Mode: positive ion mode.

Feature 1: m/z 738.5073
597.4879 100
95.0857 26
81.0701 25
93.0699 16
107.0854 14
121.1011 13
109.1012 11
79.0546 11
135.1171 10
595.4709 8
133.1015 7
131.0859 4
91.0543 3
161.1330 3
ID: phosphatidylethanolamine; PE 36:5; C41H72NO8P; [M+H]+. Elutes at 342 s.
Annotated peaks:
79.0546 = C6H7+
81.0701 = C6H9+
93.0699 = C7H9+
95.0857 = C7H11+
107.0854 = C8H11+
109.1012 = C8H13+
121.1011 = C9H13+
133.1015 = C10H13+
135.1171 = C10H15+
597.4879 = C39H65O4+ (loss of C2H8NO4P)

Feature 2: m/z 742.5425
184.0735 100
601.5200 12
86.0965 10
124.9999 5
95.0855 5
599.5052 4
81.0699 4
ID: The ion is C41H77NO8P+. Likely class: Glycerophospholipids. Elutes at 333 s.
Annotated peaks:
86.0965 = C5H12N+
95.0855 = C7H11+
124.9999 = C2H6O4P+
184.0735 = C5H15NO4P+
601.5200 = C39H69O4+ (loss of C2H8NO4P)

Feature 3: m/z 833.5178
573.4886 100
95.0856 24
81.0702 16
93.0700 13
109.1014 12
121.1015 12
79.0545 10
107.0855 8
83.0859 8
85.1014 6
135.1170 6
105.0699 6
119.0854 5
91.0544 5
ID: Likely formula C43H77O13P ([M+H]+, ion C43H78O13P+). Likely class: Glycerophospholipids. Elutes at 331 s.
Annotated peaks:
79.0545 = C6H7+
81.0702 = C6H9+
83.0859 = C6H11+
85.1014 = C6H13+
91.0544 = C7H7+
93.0700 = C7H9+
95.0856 = C7H11+
105.0699 = C8H9+
107.0855 = C8H11+
109.1014 = C8H13+
119.0854 = C9H11+
121.1015 = C9H13+
135.1170 = C10H15+
573.4886 = C37H65O4+

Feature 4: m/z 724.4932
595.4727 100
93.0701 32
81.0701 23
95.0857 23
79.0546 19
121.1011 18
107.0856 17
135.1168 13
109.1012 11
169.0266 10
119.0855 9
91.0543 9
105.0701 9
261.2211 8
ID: The ion is C38H72NNaO8P+. Another ion of the same compound would help confirm this. Elutes at 353 s.
Annotated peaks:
79.0546 = C6H7+
81.0701 = C6H9+
91.0543 = C7H7+
93.0701 = C7H9+
95.0857 = C7H11+
105.0701 = C8H9+
107.0856 = C8H11+
109.1012 = C8H13+
119.0855 = C9H11+
121.1011 = C9H13+
135.1168 = C10H15+
261.2211 = C18H29O+

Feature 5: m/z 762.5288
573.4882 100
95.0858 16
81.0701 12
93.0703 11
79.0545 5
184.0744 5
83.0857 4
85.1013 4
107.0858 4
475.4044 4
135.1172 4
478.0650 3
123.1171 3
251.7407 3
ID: [M+NH4]+ of PG 34:3, C40H73O10P (rule-based lipid annotation). Only the total of carbons and double bonds is known. Elutes at 338 s.
Annotated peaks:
79.0545 = C6H7+
81.0701 = C6H9+
83.0857 = C6H11+
85.1013 = C6H13+
93.0703 = C7H9+
95.0858 = C7H11+
107.0858 = C8H11+
573.4882 = C37H65O4+ (loss of C3H12NO6P)

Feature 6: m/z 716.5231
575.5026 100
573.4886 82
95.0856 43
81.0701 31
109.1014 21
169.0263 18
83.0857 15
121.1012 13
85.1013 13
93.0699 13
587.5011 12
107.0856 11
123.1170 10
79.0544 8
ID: The ion is C39H75NO8P+. Likely class: Glycerophospholipids. Elutes at 341 s.
Annotated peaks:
79.0544 = C6H7+
81.0701 = C6H9+
83.0857 = C6H11+
85.1013 = C6H13+
93.0699 = C7H9+
95.0856 = C7H11+
107.0856 = C8H11+
109.1014 = C8H13+
121.1012 = C9H13+
123.1170 = C9H15+
169.0263 = C4H10O5P+
573.4886 = C37H65O4+ (loss of C2H10NO4P)
575.5026 = C37H67O4+ (loss of C2H8NO4P)

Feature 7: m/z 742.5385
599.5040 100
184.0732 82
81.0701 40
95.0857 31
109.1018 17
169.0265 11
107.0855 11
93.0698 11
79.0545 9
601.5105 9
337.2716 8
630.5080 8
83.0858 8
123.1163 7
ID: Best ion formula, uncertain: C41H77NO8P+. Elutes at 343 s.
Annotated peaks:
79.0545 = C6H7+
81.0701 = C6H9+
83.0858 = C6H11+
93.0698 = C7H9+
95.0857 = C7H11+
107.0855 = C8H11+
109.1018 = C8H13+
123.1163 = C9H15+
169.0265 = C4H10O5P+
184.0732 = C5H15NO4P+
599.5040 = C39H67O4+ (loss of C2H10NO4P)
630.5080 = C39H68NO5+ (loss of C2H9O3P)

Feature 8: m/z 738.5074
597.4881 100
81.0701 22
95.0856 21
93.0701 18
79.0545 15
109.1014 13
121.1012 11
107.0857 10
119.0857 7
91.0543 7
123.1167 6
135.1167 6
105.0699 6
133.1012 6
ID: phosphatidylethanolamine; PE 36:5; C41H72NO8P; [M+H]+. Elutes at 336 s.
Annotated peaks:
79.0545 = C6H7+
81.0701 = C6H9+
91.0543 = C7H7+
93.0701 = C7H9+
95.0856 = C7H11+
105.0699 = C8H9+
107.0857 = C8H11+
109.1014 = C8H13+
119.0857 = C9H11+
121.1012 = C9H13+
123.1167 = C9H15+
133.1012 = C10H13+
135.1167 = C10H15+
597.4881 = C39H65O4+ (loss of C2H8NO4P)

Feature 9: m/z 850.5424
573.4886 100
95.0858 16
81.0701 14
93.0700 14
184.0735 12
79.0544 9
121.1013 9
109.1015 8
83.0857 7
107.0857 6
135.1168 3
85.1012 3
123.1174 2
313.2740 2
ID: PI 34:3, C43H77O13P, [M+NH4]+; phosphatidylinositol by its class-specific fragments. Elutes at 337 s.
Annotated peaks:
79.0544 = C6H7+
81.0701 = C6H9+
83.0857 = C6H11+
93.0700 = C7H9+
95.0858 = C7H11+
107.0857 = C8H11+
109.1015 = C8H13+
121.1013 = C9H13+
573.4886 = C37H65O4+

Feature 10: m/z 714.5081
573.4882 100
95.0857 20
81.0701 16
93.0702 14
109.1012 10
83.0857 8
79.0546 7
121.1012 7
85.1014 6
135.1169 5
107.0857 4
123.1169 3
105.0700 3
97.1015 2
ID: Lipid: PE 34:3 (C39H72NO8P, [M+H]+). Only the total of carbons and double bonds is known. Elutes at 351 s.
Annotated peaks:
79.0546 = C6H7+
81.0701 = C6H9+
83.0857 = C6H11+
85.1014 = C6H13+
93.0702 = C7H9+
95.0857 = C7H11+
107.0857 = C8H11+
109.1012 = C8H13+
121.1012 = C9H13+
135.1169 = C10H15+
573.4882 = C37H65O4+ (loss of C2H8NO4P)

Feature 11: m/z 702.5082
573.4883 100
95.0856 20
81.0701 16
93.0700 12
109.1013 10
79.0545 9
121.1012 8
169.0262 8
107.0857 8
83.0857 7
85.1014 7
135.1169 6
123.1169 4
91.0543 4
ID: The ion is C38H73NO8P+. Likely class: Glycerophospholipids. Elutes at 342 s.
Annotated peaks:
79.0545 = C6H7+
81.0701 = C6H9+
83.0857 = C6H11+
85.1014 = C6H13+
93.0700 = C7H9+
95.0856 = C7H11+
107.0857 = C8H11+
109.1013 = C8H13+
121.1012 = C9H13+
123.1169 = C9H15+
135.1169 = C10H15+
169.0262 = C4H10O5P+
573.4883 = C37H65O4+ (loss of CH8NO4P)

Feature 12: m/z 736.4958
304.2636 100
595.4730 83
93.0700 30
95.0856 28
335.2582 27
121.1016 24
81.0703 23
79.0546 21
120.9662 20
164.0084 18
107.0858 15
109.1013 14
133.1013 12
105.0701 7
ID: Level 4: C41H71NO8P+. Elutes at 331 s.
Annotated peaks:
79.0546 = C6H7+
81.0703 = C6H9+
93.0700 = C7H9+
95.0856 = C7H11+
105.0701 = C8H9+
107.0858 = C8H11+
109.1013 = C8H13+
121.1016 = C9H13+
133.1013 = C10H13+
304.2636 = C20H34NO+
335.2582 = C21H35O3+
595.4730 = C39H63O4+ (loss of C2H8NO4P)

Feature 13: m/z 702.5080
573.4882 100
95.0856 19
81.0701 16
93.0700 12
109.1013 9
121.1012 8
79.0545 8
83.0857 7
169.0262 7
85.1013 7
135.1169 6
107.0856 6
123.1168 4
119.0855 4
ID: The ion is C38H73NO8P+. Likely class: Glycerophospholipids. Elutes at 347 s.
Annotated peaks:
79.0545 = C6H7+
81.0701 = C6H9+
83.0857 = C6H11+
85.1013 = C6H13+
93.0700 = C7H9+
95.0856 = C7H11+
107.0856 = C8H11+
109.1013 = C8H13+
121.1012 = C9H13+
135.1169 = C10H15+
169.0262 = C4H10O5P+
573.4882 = C37H65O4+ (loss of CH8NO4P)

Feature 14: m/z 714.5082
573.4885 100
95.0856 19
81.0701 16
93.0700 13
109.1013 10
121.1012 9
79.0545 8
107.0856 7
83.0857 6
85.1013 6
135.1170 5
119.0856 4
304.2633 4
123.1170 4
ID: Fragments are those of a phosphatidylethanolamine. Mass fits PE 34:3, C39H72NO8P, as [M+H]+. Elutes at 331 s.
Annotated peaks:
79.0545 = C6H7+
81.0701 = C6H9+
83.0857 = C6H11+
85.1013 = C6H13+
93.0700 = C7H9+
95.0856 = C7H11+
107.0856 = C8H11+
109.1013 = C8H13+
119.0856 = C9H11+
121.1012 = C9H13+
123.1170 = C9H15+
135.1170 = C10H15+
304.2633 = C20H34NO+
573.4885 = C37H65O4+ (loss of C2H8NO4P)

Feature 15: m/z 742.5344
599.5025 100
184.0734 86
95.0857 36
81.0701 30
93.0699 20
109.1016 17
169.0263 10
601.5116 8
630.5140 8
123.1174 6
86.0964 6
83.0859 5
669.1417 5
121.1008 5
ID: The ion is C41H77NO8P+. Likely class: Glycerophospholipids. Elutes at 344 s.
Annotated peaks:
81.0701 = C6H9+
83.0859 = C6H11+
86.0964 = C5H12N+
93.0699 = C7H9+
95.0857 = C7H11+
109.1016 = C8H13+
121.1008 = C9H13+
123.1174 = C9H15+
169.0263 = C4H10O5P+
184.0734 = C5H15NO4P+
599.5025 = C39H67O4+ (loss of C2H10NO4P)

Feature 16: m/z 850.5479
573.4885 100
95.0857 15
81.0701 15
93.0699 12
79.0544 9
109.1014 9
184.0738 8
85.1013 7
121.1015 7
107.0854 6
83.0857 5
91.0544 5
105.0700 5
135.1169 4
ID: Lipid: PI 34:3 (C43H77O13P, [M+NH4]+). Elutes at 335 s.
Annotated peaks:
79.0544 = C6H7+
81.0701 = C6H9+
83.0857 = C6H11+
85.1013 = C6H13+
91.0544 = C7H7+
93.0699 = C7H9+
95.0857 = C7H11+
105.0700 = C8H9+
107.0854 = C8H11+
109.1014 = C8H13+
121.1015 = C9H13+
135.1169 = C10H15+
573.4885 = C37H65O4+

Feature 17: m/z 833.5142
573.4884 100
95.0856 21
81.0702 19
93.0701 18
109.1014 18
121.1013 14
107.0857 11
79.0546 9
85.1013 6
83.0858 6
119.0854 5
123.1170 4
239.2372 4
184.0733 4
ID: Likely formula C43H77O13P ([M+H]+, ion C43H78O13P+). Likely class: Glycerophospholipids. Elutes at 332 s.
Annotated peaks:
79.0546 = C6H7+
81.0702 = C6H9+
83.0858 = C6H11+
85.1013 = C6H13+
93.0701 = C7H9+
95.0856 = C7H11+
107.0857 = C8H11+
109.1014 = C8H13+
119.0854 = C9H11+
121.1013 = C9H13+
123.1170 = C9H15+
573.4884 = C37H65O4+

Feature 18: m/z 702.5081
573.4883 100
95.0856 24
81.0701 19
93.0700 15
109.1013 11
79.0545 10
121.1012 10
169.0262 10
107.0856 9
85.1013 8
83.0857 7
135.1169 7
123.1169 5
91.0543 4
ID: The ion is C38H73NO8P+. Likely class: Glycerophospholipids. Elutes at 336 s.
Annotated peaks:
79.0545 = C6H7+
81.0701 = C6H9+
83.0857 = C6H11+
85.1013 = C6H13+
91.0543 = C7H7+
93.0700 = C7H9+
95.0856 = C7H11+
107.0856 = C8H11+
109.1013 = C8H13+
121.1012 = C9H13+
123.1169 = C9H15+
135.1169 = C10H15+
169.0262 = C4H10O5P+
573.4883 = C37H65O4+ (loss of CH8NO4P)

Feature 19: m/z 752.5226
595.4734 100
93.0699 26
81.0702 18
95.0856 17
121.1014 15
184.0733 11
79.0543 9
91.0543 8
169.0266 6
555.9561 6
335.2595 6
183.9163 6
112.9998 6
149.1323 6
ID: The ion is C40H76NNaO8P+. Another ion of the same compound would help confirm this. Elutes at 354 s.
Annotated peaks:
79.0543 = C6H7+
81.0702 = C6H9+
91.0543 = C7H7+
93.0699 = C7H9+
95.0856 = C7H11+
121.1014 = C9H13+
149.1323 = C11H17+
335.2595 = C21H35O3+
595.4734 = C39H63O4+ (loss of CH13NNaO4P)

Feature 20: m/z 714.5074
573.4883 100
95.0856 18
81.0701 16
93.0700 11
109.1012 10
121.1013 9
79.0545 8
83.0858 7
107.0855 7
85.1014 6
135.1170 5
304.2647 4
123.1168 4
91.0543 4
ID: Fragments are those of a phosphatidylethanolamine. Mass fits PE 34:3, C39H72NO8P, as [M+H]+. Elutes at 337 s.
Annotated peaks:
79.0545 = C6H7+
81.0701 = C6H9+
83.0858 = C6H11+
85.1014 = C6H13+
91.0543 = C7H7+
93.0700 = C7H9+
95.0856 = C7H11+
107.0855 = C8H11+
109.1012 = C8H13+
121.1013 = C9H13+
123.1168 = C9H15+
135.1170 = C10H15+
304.2647 = C20H34NO+
573.4883 = C37H65O4+ (loss of C2H8NO4P)

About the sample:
Species: Cucumis melo
MS platform: Q Exactive
Preparation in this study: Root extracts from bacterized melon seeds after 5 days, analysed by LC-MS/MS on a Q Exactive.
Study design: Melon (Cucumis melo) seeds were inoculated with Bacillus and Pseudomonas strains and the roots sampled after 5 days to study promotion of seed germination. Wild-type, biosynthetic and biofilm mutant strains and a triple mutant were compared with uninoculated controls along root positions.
Setting: root position: mitad
Treatment: uninoculated control
Material: seed root
Time: 5 days
Study: Bacterized roots 3
